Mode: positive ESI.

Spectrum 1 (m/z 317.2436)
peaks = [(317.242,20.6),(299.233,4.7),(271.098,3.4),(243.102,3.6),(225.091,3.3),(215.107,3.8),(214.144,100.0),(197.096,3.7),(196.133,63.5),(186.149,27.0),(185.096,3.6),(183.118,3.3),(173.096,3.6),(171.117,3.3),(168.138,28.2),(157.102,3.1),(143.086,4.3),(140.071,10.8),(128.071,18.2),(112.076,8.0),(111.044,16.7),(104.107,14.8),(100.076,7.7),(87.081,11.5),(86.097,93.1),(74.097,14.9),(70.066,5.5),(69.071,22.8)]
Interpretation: Ion C16H33N2O4+, likely [M+H]+ of C16H32N2O4; structure open. Class: Fatty Acyls. Confidence 0.89. RT = 2.8 min.
Structure candidates for C16H32N2O4 [M+H]+, most likely first: O=C(CCCCC(=O)NCCCCCO)NCCCCCO (in silico) (0.15); something else (0.85)
Fragment ions: m/z 69.071 C5H9+; m/z 70.066 C4H8N+; m/z 74.097 C4H12N+; m/z 86.097 C5H12N+; m/z 87.081 C5H11O+; m/z 100.076 C5H10NO+; m/z 104.107 C5H14NO+; m/z 111.044 C6H7O2+; m/z 112.076 C6H10NO+; m/z 128.071 C6H10NO2+; m/z 140.071 C7H10NO2+; m/z 143.086 C11H11+; m/z 168.138 C10H18NO+; m/z 186.149 C10H20NO2+; m/z 214.144 C11H20NO3+; m/z 317.242 C16H33N2O4+ precursor

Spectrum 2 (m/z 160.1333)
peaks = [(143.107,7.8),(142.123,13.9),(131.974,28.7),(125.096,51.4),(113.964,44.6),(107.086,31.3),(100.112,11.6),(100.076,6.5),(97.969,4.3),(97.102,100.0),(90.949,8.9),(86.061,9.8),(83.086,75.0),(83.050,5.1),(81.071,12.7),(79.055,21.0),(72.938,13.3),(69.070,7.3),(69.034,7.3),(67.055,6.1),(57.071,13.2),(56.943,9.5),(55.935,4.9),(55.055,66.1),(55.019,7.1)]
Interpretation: Composition C8H18NO2+; not identified further. Confidence 1.00. RT = 2.5 min.
Fragment ions: m/z 55.019 C3H3O+; m/z 55.055 C4H7+; m/z 57.071 C4H9+; m/z 67.055 C5H7+; m/z 69.034 C4H5O+; m/z 69.070 C5H9+; m/z 79.055 C6H7+; m/z 81.071 C6H9+; m/z 83.050 C5H7O+; m/z 83.086 C6H11+; m/z 86.061 C4H8NO+; m/z 97.102 C7H13+; m/z 100.076 C5H10NO+; m/z 100.112 C6H14N+; m/z 107.086 C8H11+; m/z 125.096 C8H13O+; m/z 142.123 C8H16NO+; m/z 143.107 C8H15O2+

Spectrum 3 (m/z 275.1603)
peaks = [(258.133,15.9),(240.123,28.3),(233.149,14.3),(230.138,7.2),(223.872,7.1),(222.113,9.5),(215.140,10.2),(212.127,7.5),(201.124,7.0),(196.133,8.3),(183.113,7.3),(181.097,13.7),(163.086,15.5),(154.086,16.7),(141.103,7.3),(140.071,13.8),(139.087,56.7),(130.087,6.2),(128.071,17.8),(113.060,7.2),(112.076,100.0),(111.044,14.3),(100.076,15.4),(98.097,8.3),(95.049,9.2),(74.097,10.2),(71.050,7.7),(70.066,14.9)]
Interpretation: Composition C12H23N2O5+; not identified further. Confidence 0.95. RT = 1.4 min.
Fragment ions: m/z 70.066 C4H8N+; m/z 71.050 C4H7O+; m/z 74.097 C4H12N+; m/z 95.049 C6H7O+; m/z 98.097 C6H12N+; m/z 100.076 C5H10NO+; m/z 111.044 C6H7O2+; m/z 112.076 C6H10NO+; m/z 113.060 C6H9O2+; m/z 128.071 C6H10NO2+; m/z 130.087 C6H12NO2+; m/z 139.087 C7H11N2O+; m/z 140.071 C7H10NO2+; m/z 141.103 C7H13N2O+; m/z 154.086 C8H12NO2+; m/z 163.086 C9H11N2O+; m/z 181.097 C9H13N2O2+; m/z 183.113 C9H15N2O2+; m/z 196.133 C11H18NO2+; m/z 201.124 C9H17N2O3+; m/z 215.140 C10H19N2O3+; m/z 222.113 C12H16NO3+; m/z 233.149 C10H21N2O4+; m/z 240.123 C12H18NO4+; m/z 258.133 C12H20NO5+

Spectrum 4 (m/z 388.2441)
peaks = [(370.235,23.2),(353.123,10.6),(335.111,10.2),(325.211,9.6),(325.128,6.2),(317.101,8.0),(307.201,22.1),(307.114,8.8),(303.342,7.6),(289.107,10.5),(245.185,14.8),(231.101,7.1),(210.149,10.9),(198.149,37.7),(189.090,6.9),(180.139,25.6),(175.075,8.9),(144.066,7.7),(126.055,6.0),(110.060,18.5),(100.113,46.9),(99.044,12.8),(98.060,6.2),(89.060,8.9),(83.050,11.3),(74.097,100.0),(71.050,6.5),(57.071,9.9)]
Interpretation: Composition C18H34N3O6+; not identified further. Confidence 0.95. RT = 3.1 min.
Fragment ions: m/z 57.071 C4H9+; m/z 71.050 C4H7O+; m/z 74.097 C4H12N+; m/z 83.050 C5H7O+; m/z 89.060 C4H9O2+; m/z 98.060 C5H8NO+; m/z 99.044 C5H7O2+; m/z 100.113 C6H14N+; m/z 110.060 C6H8NO+; m/z 126.055 C6H8NO2+; m/z 144.066 C6H10NO3+; m/z 175.075 C11H11O2+; m/z 180.139 C11H18NO+; m/z 198.149 C11H20NO2+; m/z 210.149 C12H20NO2+; m/z 370.235 C18H32N3O5+

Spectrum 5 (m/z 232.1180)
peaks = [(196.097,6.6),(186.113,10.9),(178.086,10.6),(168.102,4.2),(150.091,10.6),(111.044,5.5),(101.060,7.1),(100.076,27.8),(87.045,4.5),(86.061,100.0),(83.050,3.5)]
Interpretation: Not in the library, but it fragments like 3-hydroxybutyroyl 5-aminovaleric acid (CC(O)CC(=O)NCCCCC(=O)O) offset by +27.9949 = +CO. Likely C10H17NO5, observed as [M+H]+. The link is tentative. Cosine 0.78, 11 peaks. RT = 1.9 min.
Fragment ions: m/z 83.050 C5H7O+; m/z 86.061 C4H8NO+; m/z 87.045 C4H7O2+; m/z 100.076 C5H10NO+; m/z 101.060 C5H9O2+; m/z 111.044 C6H7O2+; m/z 168.102 C9H14NO2+; m/z 186.113 C9H16NO3+; m/z 196.097 C10H14NO3+

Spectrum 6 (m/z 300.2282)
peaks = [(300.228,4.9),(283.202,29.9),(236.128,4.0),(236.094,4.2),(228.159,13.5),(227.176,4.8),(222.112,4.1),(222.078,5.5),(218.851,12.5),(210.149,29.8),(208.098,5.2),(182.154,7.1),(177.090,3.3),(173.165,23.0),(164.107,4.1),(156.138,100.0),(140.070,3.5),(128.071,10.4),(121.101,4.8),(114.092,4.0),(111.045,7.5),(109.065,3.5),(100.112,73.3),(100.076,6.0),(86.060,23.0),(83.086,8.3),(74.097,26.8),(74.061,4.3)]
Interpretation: Ion C15H30N3O3+, likely [M+H]+ of C15H29N3O3; structure open. Confidence 0.83. RT = 3.1 min.
Fragment ions: m/z 74.061 C3H8NO+; m/z 74.097 C4H12N+; m/z 83.086 C6H11+; m/z 86.060 C4H8NO+; m/z 100.076 C5H10NO+; m/z 100.112 C6H14N+; m/z 111.045 C6H7O2+; m/z 114.092 C6H12NO+; m/z 121.101 C9H13+; m/z 128.071 C6H10NO2+; m/z 156.138 C9H18NO+; m/z 164.107 C10H14NO+; m/z 173.165 C9H21N2O+; m/z 182.154 C11H20NO+; m/z 210.149 C12H20NO2+; m/z 227.176 C12H23N2O2+; m/z 228.159 C12H22NO3+; m/z 283.202 C15H27N2O3+; m/z 300.228 C15H30N3O3+ precursor

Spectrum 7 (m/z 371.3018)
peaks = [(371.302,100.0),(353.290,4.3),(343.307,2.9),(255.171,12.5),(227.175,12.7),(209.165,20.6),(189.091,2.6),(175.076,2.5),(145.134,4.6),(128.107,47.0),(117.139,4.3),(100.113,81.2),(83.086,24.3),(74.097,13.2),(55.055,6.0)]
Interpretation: Ion C19H39N4O3+, likely [M+H]+ of C19H38N4O3; structure open. Confidence 0.94. RT = 2.3 min.
Structure candidates for C19H38N4O3 [M+H]+, most likely first: NCCCCCCNC(=O)CCCCC(=O)NCCCCCCNC=O (in silico) (0.17); something else (0.83)
Fragment ions: m/z 55.055 C4H7+; m/z 74.097 C4H12N+; m/z 83.086 C6H11+; m/z 100.113 C6H14N+; m/z 117.139 C6H17N2+; m/z 128.107 C7H14NO+; m/z 145.134 C7H17N2O+; m/z 209.165 C12H21N2O+; m/z 227.175 C12H23N2O2+; m/z 255.171 C13H23N2O3+; m/z 371.302 C19H39N4O3+ precursor

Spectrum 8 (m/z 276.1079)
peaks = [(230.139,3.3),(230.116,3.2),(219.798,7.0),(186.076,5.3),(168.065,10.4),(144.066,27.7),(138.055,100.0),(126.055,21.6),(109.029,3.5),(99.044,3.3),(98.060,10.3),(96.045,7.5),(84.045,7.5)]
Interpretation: Composition C11H18NO7+; not identified further. Class: Organooxygen compounds. Confidence 1.00. RT = 1.3 min.
Fragment ions: m/z 84.045 C4H6NO+; m/z 96.045 C5H6NO+; m/z 98.060 C5H8NO+; m/z 126.055 C6H8NO2+; m/z 138.055 C7H8NO2+; m/z 144.066 C6H10NO3+; m/z 168.065 C8H10NO3+; m/z 186.076 C8H12NO4+

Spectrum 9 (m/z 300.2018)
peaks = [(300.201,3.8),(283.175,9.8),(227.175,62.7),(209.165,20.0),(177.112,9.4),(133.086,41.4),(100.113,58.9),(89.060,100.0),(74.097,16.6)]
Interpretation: Composition C12H30NO7+; not identified further. Class: Organooxygen compounds. Confidence 1.00. RT = 2.2 min.
Fragment ions: m/z 89.060 C4H9O2+; m/z 133.086 C6H13O3+; m/z 283.175 C12H27O7+; m/z 300.201 C12H30NO7+ precursor

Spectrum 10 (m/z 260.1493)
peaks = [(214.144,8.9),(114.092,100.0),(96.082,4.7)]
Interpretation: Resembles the [M+H]+ spectrum of a known compound (CCCCC(=O)NCCCCCC(=O)O, m/z 216.1594); the precursor differs by +CO2. So [M+H]+ of C12H21NO5. Probably a carboxyl group added; the site is not known. The formula is firmer than the structure. RT = 3.1 min.
Fragment ions: m/z 96.082 C6H10N+; m/z 114.092 C6H12NO+

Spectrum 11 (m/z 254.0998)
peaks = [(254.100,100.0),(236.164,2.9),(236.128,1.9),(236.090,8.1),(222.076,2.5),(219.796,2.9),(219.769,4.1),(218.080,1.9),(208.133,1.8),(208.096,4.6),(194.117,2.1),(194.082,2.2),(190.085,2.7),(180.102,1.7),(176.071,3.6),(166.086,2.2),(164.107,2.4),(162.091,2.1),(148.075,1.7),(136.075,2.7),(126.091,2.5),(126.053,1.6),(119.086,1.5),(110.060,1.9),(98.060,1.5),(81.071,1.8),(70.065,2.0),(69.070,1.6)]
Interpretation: Composition C10H17NNaO5+; not identified further. This ion alone may not settle the call. Confidence 0.92. RT = 1.9 min.
Fragment ions: m/z 69.070 C5H9+; m/z 70.065 C4H8N+; m/z 81.071 C6H9+; m/z 98.060 C5H8NO+; m/z 110.060 C6H8NO+; m/z 119.086 C9H11+; m/z 126.053 C4H9NNaO2+; m/z 126.091 C7H12NO+; m/z 136.075 C8H10NO+; m/z 148.075 C9H10NO+; m/z 162.091 C10H12NO+; m/z 166.086 C9H12NO2+; m/z 176.071 C10H10NO2+; m/z 180.102 C10H14NO2+; m/z 194.082 C10H12NO3+; m/z 236.090 C10H15NNaO4+; m/z 254.100 C10H17NNaO5+ precursor

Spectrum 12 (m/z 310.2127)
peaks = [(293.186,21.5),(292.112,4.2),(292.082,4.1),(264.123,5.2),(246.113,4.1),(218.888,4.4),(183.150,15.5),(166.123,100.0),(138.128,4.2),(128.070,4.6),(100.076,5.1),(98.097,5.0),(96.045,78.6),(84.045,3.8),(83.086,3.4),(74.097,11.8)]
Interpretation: Composition C16H28N3O3+; not identified further. Confidence 0.99. RT = 2.7 min.
Fragment ions: m/z 74.097 C4H12N+; m/z 96.045 C5H6NO+; m/z 98.097 C6H12N+; m/z 100.076 C5H10NO+; m/z 128.070 C6H10NO2+; m/z 138.128 C9H16N+; m/z 166.123 C10H16NO+; m/z 183.150 C10H19N2O+; m/z 293.186 C16H25N2O3+

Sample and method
Source given for the study: environmental samples
Mass spectrometer: Q Exactive
Material: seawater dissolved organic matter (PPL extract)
Setting: shipboard incubation experiment
Method: LC-MS/MS positive mode, Q Exactive
Dataset: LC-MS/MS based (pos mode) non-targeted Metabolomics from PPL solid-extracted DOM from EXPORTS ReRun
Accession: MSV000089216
